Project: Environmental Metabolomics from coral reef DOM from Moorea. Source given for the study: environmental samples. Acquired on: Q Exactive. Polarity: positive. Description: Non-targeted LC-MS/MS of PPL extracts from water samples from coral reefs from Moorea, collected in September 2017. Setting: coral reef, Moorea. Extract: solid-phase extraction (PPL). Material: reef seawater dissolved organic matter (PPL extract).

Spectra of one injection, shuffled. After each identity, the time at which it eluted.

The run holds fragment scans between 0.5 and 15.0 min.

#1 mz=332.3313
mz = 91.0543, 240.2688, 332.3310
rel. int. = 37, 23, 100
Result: [M]+ of C23H42N: Benzyl-dimethyl-tetradecylammonium, CCCCCCCCCCCCCC[N+](C)(C)Cc1ccccc1, or an isomer much like it. Likely class: Benzene and substituted derivatives. (p = 0.99). Elutes at 10.45 min.
Chance of each structure for C23H42N [M]+: Benzyl-dimethyl-tetradecylammonium, CCCCCCCCCCCCCC[N+](C)(C)Cc1ccccc1, p=99%; something else, p=1%
Peaks: 332.3310 C23H42N+ (precursor); 240.2688 C16H34N+ (loss of C7H8); 91.0543 C7H7+

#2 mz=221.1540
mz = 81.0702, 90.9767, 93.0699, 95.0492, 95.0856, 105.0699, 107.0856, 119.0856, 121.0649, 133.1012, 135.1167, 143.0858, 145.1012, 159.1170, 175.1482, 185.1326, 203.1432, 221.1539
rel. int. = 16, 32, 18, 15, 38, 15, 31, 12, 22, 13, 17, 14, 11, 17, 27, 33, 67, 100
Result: Ion formula C14H21O2+; adduct and structure open. (p = 1.00). Elutes at 8.89 min.
Peaks: 221.1539 C14H21O2+ (precursor); 203.1432 C14H19O+ (loss of H2O); 185.1326 C14H17+ (loss of 2 H2O); 175.1482 C13H19+ (loss of CH2O2); 159.1170 C12H15+ (loss of C2H6O2); 145.1012 C11H13+ (loss of C3H8O2); 143.0858 C11H11+ (loss of C3H10O2); 135.1167 C10H15+ (loss of C4H6O2); 121.0649 C8H9O+; 119.0856 C9H11+; 107.0856 C8H11+; 105.0699 C8H9+; 95.0856 C7H11+; 95.0492 C6H7O+; 93.0699 C7H9+; 81.0702 C6H9+

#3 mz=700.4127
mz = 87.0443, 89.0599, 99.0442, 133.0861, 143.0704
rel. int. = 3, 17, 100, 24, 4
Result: Ion C32H62NO15+, likely [M+NH4]+ of C32H58O15; structure open. Likely class: Carboxylic acids and derivatives. (p = 0.99). Elutes at 8.55 min.
Peaks: 143.0704 C7H11O3+; 99.0442 C5H7O2+; 89.0599 C4H9O2+

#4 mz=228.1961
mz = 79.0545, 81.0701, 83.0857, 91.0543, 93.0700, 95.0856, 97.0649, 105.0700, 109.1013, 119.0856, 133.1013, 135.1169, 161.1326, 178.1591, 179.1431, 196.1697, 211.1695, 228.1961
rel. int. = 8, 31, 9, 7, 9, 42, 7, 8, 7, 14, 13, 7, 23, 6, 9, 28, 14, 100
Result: Ion formula C13H26NO2+; adduct and structure open. (p = 1.00). Elutes at 8.54 min.
Peaks: 228.1961 C13H26NO2+ (precursor); 211.1695 C13H23O2+ (loss of NH3); 196.1697 C12H22NO+ (loss of CH4O); 179.1431 C12H19O+ (loss of CH7NO); 178.1591 C12H20N+ (loss of CH6O2); 161.1326 C12H17+ (loss of CH9NO2); 135.1169 C10H15+ (loss of C3H11NO2); 119.0856 C9H11+; 109.1013 C8H13+; 105.0700 C8H9+; 97.0649 C6H9O+; 95.0856 C7H11+; 93.0700 C7H9+; 91.0543 C7H7+; 83.0857 C6H11+; 81.0701 C6H9+; 79.0545 C6H7+

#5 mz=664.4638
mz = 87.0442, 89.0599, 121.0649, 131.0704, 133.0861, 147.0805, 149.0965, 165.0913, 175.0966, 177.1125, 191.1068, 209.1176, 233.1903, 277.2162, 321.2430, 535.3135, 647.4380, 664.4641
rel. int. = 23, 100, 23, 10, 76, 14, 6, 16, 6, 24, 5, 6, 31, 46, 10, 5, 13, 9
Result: Level 3: related to the [M+NH4]+ ion of Nonoxynol-9, CCCCCCCCCc1ccc(OCCOCCOCCOCCOCCOCCOCCOCCOCCO)cc1, with +CH2O (+30.0106 Da). Formula C34H62O11, [M+NH4]+. The formula is firmer than the structure. Elutes at 10.36 min.
Peaks: 664.4641 C34H66NO11+ (precursor); 647.4380 C34H63O11+ (loss of NH3); 321.2430 C20H33O3+; 277.2162 C18H29O2+; 209.1176 C12H17O3+; 191.1068 C12H15O2+; 175.0966 C8H15O4+; 165.0913 C10H13O2+; 149.0965 C10H13O+; 147.0805 C10H11O+; 131.0704 C6H11O3+; 121.0649 C8H9O+; 89.0599 C4H9O2+; 87.0442 C4H7O2+

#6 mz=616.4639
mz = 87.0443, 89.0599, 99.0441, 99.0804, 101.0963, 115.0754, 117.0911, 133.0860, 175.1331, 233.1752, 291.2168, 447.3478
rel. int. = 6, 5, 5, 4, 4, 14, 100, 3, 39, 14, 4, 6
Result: [M+NH4]+ of C30H62O11: PPG (10), CC(O)COC(C)COC(C)COC(C)COC(C)COC(C)COC(C)COC(C)COC(C)COC(C)CO, or an isomer much like it. Likely class: Organooxygen compounds. (p = 0.94). Elutes at 9.12 min.
Chance of each structure for C30H62O11 [M+NH4]+: PPG (10), CC(O)COC(C)COC(C)COC(C)COC(C)COC(C)COC(C)COC(C)COC(C)COC(C)CO, p=48%; CC(O)COC(C)COC(C)COC(C)COC(C)COCC(C)OCC(C)OCC(C)OCC(C)OCC(C)O, p=10%; something else, p=42%
Peaks: 233.1752 C12H25O4+; 175.1331 C9H19O3+; 117.0911 C6H13O2+; 115.0754 C6H11O2+; 101.0963 C6H13O+; 99.0804 C6H11O+; 99.0441 C5H7O2+; 89.0599 C4H9O2+; 87.0443 C4H7O2+

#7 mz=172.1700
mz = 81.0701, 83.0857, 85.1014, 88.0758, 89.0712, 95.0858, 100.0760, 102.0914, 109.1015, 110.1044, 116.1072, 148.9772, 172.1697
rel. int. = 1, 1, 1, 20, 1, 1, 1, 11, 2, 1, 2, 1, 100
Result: Ion C10H22NO+, likely [M+H]+ of C10H21NO; structure open. (p = 1.00). Elutes at 9.04 min.
Chance of each structure for C10H21NO [M+H]+: Decanamide, CCCCCCCCCC(N)=O, p=20%; something else, p=80%
Peaks: 172.1697 C10H22NO+ (precursor); 116.1072 C6H14NO+ (loss of C4H8); 109.1015 C8H13+ (loss of C2H9NO); 102.0914 C5H12NO+ (loss of C5H10); 100.0760 C5H10NO+ (loss of C5H12); 88.0758 C4H10NO+ (loss of C6H12); 85.1014 C6H13+ (loss of C4H9NO); 81.0701 C6H9+ (loss of C4H13NO)

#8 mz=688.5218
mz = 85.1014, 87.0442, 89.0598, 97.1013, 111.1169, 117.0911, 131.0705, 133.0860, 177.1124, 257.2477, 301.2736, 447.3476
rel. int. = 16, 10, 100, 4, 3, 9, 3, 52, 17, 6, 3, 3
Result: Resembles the [M+NH4]+ spectrum of Polidocanol (CCCCCCCCCCCCOCCOCCOCCOCCOCCOCCOCCOCCOCCO, m/z 600.4681); the precursor differs by +C4H8O2. Ion C34H74NO12+, neutral C34H70O12. The link is tentative. Elutes at 10.80 min.
Peaks: 301.2736 C18H37O3+; 257.2477 C16H33O2+; 131.0705 C6H11O3+; 117.0911 C6H13O2+; 111.1169 C8H15+; 97.1013 C7H13+; 89.0598 C4H9O2+; 87.0442 C4H7O2+; 85.1014 C6H13+

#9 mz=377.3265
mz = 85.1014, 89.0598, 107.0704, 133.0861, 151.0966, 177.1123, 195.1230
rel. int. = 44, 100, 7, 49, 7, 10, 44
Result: Ion formula C21H45O5+; adduct and structure open. (p = 1.00). Elutes at 10.88 min.
Peaks: 195.1230 C8H19O5+; 151.0966 C6H15O4+; 107.0704 C4H11O3+; 85.1014 C6H13+

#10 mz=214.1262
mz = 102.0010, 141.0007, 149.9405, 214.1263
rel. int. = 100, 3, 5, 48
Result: Best structure, with high confidence: Octhilinone, CCCCCCCCn1sccc1=O (C11H19NOS, [M+H]+). (p = 0.93). Elutes at 9.43 min.
Chance of each structure for C11H19NOS [M+H]+: Octhilinone, CCCCCCCCn1sccc1=O, p=93%; 2-octoxy-1,3-thiazole, CCCCCCCCOc1nccs1, p=3%; something else, p=4%
Peaks: 214.1263 C11H20NOS+ (precursor); 102.0010 C3H4NOS+

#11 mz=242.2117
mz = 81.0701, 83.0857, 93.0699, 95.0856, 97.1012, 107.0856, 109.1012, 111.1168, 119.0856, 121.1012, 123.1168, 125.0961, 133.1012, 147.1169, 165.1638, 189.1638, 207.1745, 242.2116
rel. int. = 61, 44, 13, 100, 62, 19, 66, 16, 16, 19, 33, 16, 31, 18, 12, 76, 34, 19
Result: Ion formula C14H28NO2+; adduct and structure open. (p = 1.00). Elutes at 9.79 min.
Peaks: 242.2116 C14H28NO2+ (precursor); 207.1745 C14H23O+ (loss of H2O + NH3); 189.1638 C14H21+ (loss of 2 H2O + NH3); 165.1638 C12H21+ (loss of C2H7NO2); 147.1169 C11H15+ (loss of C3H13NO2); 125.0961 C8H13O+; 123.1168 C9H15+; 121.1012 C9H13+; 119.0856 C9H11+; 111.1168 C8H15+; 109.1012 C8H13+; 107.0856 C8H11+; 97.1012 C7H13+; 95.0856 C7H11+; 93.0699 C7H9+; 83.0857 C6H11+; 81.0701 C6H9+

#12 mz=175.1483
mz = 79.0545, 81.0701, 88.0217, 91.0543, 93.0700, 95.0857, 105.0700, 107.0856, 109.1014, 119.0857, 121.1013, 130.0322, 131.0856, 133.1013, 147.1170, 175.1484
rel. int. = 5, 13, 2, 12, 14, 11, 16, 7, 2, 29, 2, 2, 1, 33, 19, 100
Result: Ion formula C13H19+; adduct and structure open. (p = 1.00). Elutes at 9.33 min.
Peaks: 175.1484 C13H19+ (precursor); 147.1170 C11H15+ (loss of C2H4); 121.1013 C9H13+ (loss of C4H6); 119.0857 C9H11+ (loss of C4H8); 109.1014 C8H13+ (loss of C5H6); 107.0856 C8H11+ (loss of C5H8); 105.0700 C8H9+ (loss of C5H10); 95.0857 C7H11+ (loss of C6H8); 93.0700 C7H9+ (loss of C6H10); 91.0543 C7H7+ (loss of C6H12); 81.0701 C6H9+ (loss of C7H10); 79.0545 C6H7+ (loss of C7H12)

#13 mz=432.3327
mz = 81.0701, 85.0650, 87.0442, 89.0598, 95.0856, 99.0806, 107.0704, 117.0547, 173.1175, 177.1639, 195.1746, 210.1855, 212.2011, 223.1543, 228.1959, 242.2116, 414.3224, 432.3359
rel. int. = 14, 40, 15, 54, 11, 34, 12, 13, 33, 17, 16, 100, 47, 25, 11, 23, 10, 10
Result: Best ion formula, uncertain: C23H46NO6+. (p = 0.81). Elutes at 9.55 min.
Peaks: 432.3359 C23H46NO6+ (precursor); 414.3224 C23H44NO5+ (loss of H2O); 242.2116 C14H28NO2+; 228.1959 C13H26NO2+; 223.1543 C10H23O5+; 212.2011 C13H26NO+; 210.1855 C13H24NO+; 195.1746 C13H23O+; 177.1639 C13H21+; 173.1175 C9H17O3+; 117.0547 C5H9O3+; 107.0704 C4H11O3+; 99.0806 C6H11O+; 95.0856 C7H11+; 87.0442 C4H7O2+; 85.0650 C5H9O+; 81.0701 C6H9+

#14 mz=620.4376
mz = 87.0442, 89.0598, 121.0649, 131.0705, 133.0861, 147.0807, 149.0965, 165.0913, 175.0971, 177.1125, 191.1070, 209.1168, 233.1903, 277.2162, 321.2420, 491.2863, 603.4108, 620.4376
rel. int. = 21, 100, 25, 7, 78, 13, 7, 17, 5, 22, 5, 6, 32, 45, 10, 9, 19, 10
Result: Level 3: related to the [M+NH4]+ ion of Nonoxynol-9, CCCCCCCCCc1ccc(OCCOCCOCCOCCOCCOCCOCCOCCOCCO)cc1, with -CH2 (-14.0157 Da). Formula C32H58O10, [M+NH4]+. Probably one CH2 fewer (demethylated form or lower homolog); the site is not known. The formula is firmer than the structure. Elutes at 10.38 min.
Peaks: 620.4376 C32H62NO10+ (precursor); 603.4108 C32H59O10+ (loss of NH3); 491.2863 C24H43O10+; 321.2420 C20H33O3+; 277.2162 C18H29O2+; 233.1903 C16H25O+; 209.1168 C12H17O3+; 191.1070 C12H15O2+; 175.0971 C8H15O4+; 165.0913 C10H13O2+; 149.0965 C10H13O+; 147.0807 C10H11O+; 131.0705 C6H11O3+; 121.0649 C8H9O+; 89.0598 C4H9O2+; 87.0442 C4H7O2+

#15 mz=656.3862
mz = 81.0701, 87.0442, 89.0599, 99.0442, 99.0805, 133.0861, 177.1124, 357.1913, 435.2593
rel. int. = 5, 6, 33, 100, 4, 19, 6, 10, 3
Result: Ion C30H58NO14+, likely [M+NH4]+ of C30H54O14; structure open. (p = 0.98). Elutes at 8.43 min.
Peaks: 357.1913 C18H29O7+; 99.0805 C6H11O+; 99.0442 C5H7O2+; 89.0599 C4H9O2+; 87.0442 C4H7O2+; 81.0701 C6H9+

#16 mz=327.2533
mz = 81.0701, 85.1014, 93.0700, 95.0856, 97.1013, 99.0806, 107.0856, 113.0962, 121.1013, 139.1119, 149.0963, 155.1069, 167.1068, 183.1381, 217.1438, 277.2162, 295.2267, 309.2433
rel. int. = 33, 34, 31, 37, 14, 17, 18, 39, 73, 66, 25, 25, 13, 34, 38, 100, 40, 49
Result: Ion formula C19H35O4+; adduct and structure open. Likely class: Fatty Acyls. (p = 1.00). Elutes at 9.59 min.
Peaks: 309.2433 C19H33O3+ (loss of H2O); 295.2267 C18H31O3+ (loss of CH4O); 277.2162 C18H29O2+ (loss of CH6O2); 217.1438 C11H21O4+; 183.1381 C11H19O2+; 167.1068 C10H15O2+; 155.1069 C9H15O2+; 149.0963 C10H13O+; 139.1119 C9H15O+; 121.1013 C9H13+; 113.0962 C7H13O+; 107.0856 C8H11+; 99.0806 C6H11O+; 97.1013 C7H13+; 95.0856 C7H11+; 93.0700 C7H9+; 85.1014 C6H13+; 81.0701 C6H9+

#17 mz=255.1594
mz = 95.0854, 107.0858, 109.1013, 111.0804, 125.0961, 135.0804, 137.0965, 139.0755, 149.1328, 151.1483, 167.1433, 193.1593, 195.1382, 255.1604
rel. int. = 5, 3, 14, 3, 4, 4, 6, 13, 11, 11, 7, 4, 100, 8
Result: Ion formula C14H23O4+; adduct and structure open. (p = 0.99). Elutes at 8.46 min.
Peaks: 255.1604 C14H23O4+ (precursor); 195.1382 C12H19O2+ (loss of C2H4O2); 167.1433 C11H19O+ (loss of C3H4O3); 151.1483 C11H19+; 149.1328 C11H17+; 139.0755 C8H11O2+; 137.0965 C9H13O+; 135.0804 C9H11O+; 125.0961 C8H13O+; 109.1013 C8H13+; 95.0854 C7H11+

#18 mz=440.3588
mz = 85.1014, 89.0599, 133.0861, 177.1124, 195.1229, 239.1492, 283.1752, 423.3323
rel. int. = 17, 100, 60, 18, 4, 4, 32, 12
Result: Ion C22H50NO7+, likely [M+NH4]+ of C22H46O7; structure open. Likely class: Organooxygen compounds. (p = 0.99). Elutes at 10.32 min.
Chance of each structure for C22H46O7 [M+NH4]+: CCCCCCCCCCOCCOCCOCCOCCOCCOCCO, p=45%; CC(C)CCCCCCCOCCOCCOCCOCCOCCOCCO, p=6%; something else, p=49%
Peaks: 423.3323 C22H47O7+ (loss of NH3); 283.1752 C12H27O7+; 89.0599 C4H9O2+; 85.1014 C6H13+

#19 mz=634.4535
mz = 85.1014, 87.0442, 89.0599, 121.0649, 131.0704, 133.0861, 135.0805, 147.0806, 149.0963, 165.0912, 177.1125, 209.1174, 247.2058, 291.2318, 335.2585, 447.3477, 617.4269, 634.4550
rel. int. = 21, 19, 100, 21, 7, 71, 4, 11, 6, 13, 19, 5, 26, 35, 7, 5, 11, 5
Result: Neutral formula C33H60O10 ([M+NH4]+); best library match Nonoxynol-9, SMILES C(COCCOCCOCCOCCOCCO)OCCOCCOCCOc1ccc(CCCCCCCCC)cc1. Elutes at 10.66 min.
Peaks: 634.4550 C33H64NO10+ (precursor); 617.4269 C33H61O10+ (loss of NH3); 335.2585 C21H35O3+; 291.2318 C19H31O2+; 247.2058 C17H27O+; 209.1174 C12H17O3+; 165.0912 C10H13O2+; 149.0963 C10H13O+; 147.0806 C10H11O+; 135.0805 C9H11O+; 131.0704 C6H11O3+; 121.0649 C8H9O+; 89.0599 C4H9O2+; 87.0442 C4H7O2+; 85.1014 C6H13+

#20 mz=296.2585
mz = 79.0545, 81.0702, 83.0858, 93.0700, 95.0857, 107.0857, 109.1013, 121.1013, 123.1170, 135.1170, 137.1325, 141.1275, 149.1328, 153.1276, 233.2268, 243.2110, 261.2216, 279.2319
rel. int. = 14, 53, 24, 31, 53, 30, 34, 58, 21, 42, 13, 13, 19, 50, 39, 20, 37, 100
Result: Ion formula C18H34NO2+; adduct and structure open. (p = 1.00). Elutes at 10.30 min.
Peaks: 279.2319 C18H31O2+ (loss of NH3); 261.2216 C18H29O+ (loss of H2O + NH3); 243.2110 C18H27+ (loss of 2 H2O + NH3); 233.2268 C17H29+ (loss of CH5NO2); 153.1276 C10H17O+; 149.1328 C11H17+; 141.1275 C9H17O+; 137.1325 C10H17+; 135.1170 C10H15+; 123.1170 C9H15+; 121.1013 C9H13+; 109.1013 C8H13+; 107.0857 C8H11+; 95.0857 C7H11+; 93.0700 C7H9+; 83.0858 C6H11+; 81.0702 C6H9+; 79.0545 C6H7+

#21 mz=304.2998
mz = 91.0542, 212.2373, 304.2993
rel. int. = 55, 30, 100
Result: [M]+ of C21H38N: Benzododecinium, CCCCCCCCCCCC[N+](C)(C)Cc1ccccc1, or an isomer much like it. Likely class: Benzene and substituted derivatives. (p = 0.97). Elutes at 10.01 min.
Chance of each structure for C21H38N [M]+: Benzododecinium, CCCCCCCCCCCC[N+](C)(C)Cc1ccccc1, p=97%; something else, p=3%
Peaks: 304.2993 C21H38N+ (precursor); 212.2373 C14H30N+ (loss of C7H8); 91.0542 C7H7+

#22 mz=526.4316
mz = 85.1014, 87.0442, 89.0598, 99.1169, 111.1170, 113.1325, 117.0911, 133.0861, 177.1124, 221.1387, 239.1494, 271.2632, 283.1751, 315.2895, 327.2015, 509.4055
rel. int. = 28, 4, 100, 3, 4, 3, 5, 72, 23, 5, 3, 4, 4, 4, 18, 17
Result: Ion C27H60NO8+, likely [M+NH4]+ of C27H56O8; structure open. Likely class: Organooxygen compounds. (p = 0.96). Elutes at 10.89 min.
Chance of each structure for C27H56O8 [M+NH4]+: CCCCCCCCCCCCCOCCOCCOCCOCCOCCOCCOCCO, p=19%; CCCCCCCCCCCC(C)OCCOCCOCCOCCOCCOCCOCCO (in silico), p=10%; something else, p=71%
Peaks: 509.4055 C27H57O8+ (loss of NH3); 327.2015 C14H31O8+; 117.0911 C6H13O2+; 87.0442 C4H7O2+; 85.1014 C6H13+

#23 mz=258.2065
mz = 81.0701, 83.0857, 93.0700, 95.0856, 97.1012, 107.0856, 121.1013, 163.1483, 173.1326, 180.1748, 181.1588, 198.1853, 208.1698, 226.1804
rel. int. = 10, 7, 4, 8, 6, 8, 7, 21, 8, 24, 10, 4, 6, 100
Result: Ion formula C14H28NO3+; adduct and structure open. Likely class: Fatty Acyls. (p = 1.00). Elutes at 9.11 min.
Peaks: 226.1804 C13H24NO2+ (loss of CH4O); 208.1698 C13H22NO+ (loss of CH6O2); 198.1853 C12H24NO+ (loss of C2H4O2); 181.1588 C12H21O+ (loss of C2H7NO2); 180.1748 C12H22N+ (loss of C2H6O3); 173.1326 C13H17+ (loss of CH11NO3); 163.1483 C12H19+ (loss of C2H9NO3); 121.1013 C9H13+; 107.0856 C8H11+; 97.1012 C7H13+; 95.0856 C7H11+; 93.0700 C7H9+; 83.0857 C6H11+; 81.0701 C6H9+

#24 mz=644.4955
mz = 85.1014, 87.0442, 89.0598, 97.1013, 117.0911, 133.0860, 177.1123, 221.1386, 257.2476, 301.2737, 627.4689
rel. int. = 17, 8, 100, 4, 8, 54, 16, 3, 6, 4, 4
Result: Level 3: related to the [M+NH4]+ ion of Polidocanol, CCCCCCCCCCCCOCCOCCOCCOCCOCCOCCOCCOCCOCCO, with +C2H4O (+44.0262 Da). That gives C32H66O11 ([M+NH4]+). Treat the relationship as a lead only. Elutes at 10.82 min.
Peaks: 627.4689 C32H67O11+ (loss of NH3); 301.2737 C18H37O3+; 257.2476 C16H33O2+; 221.1386 C10H21O5+; 117.0911 C6H13O2+; 97.1013 C7H13+; 89.0598 C4H9O2+; 87.0442 C4H7O2+; 85.1014 C6H13+
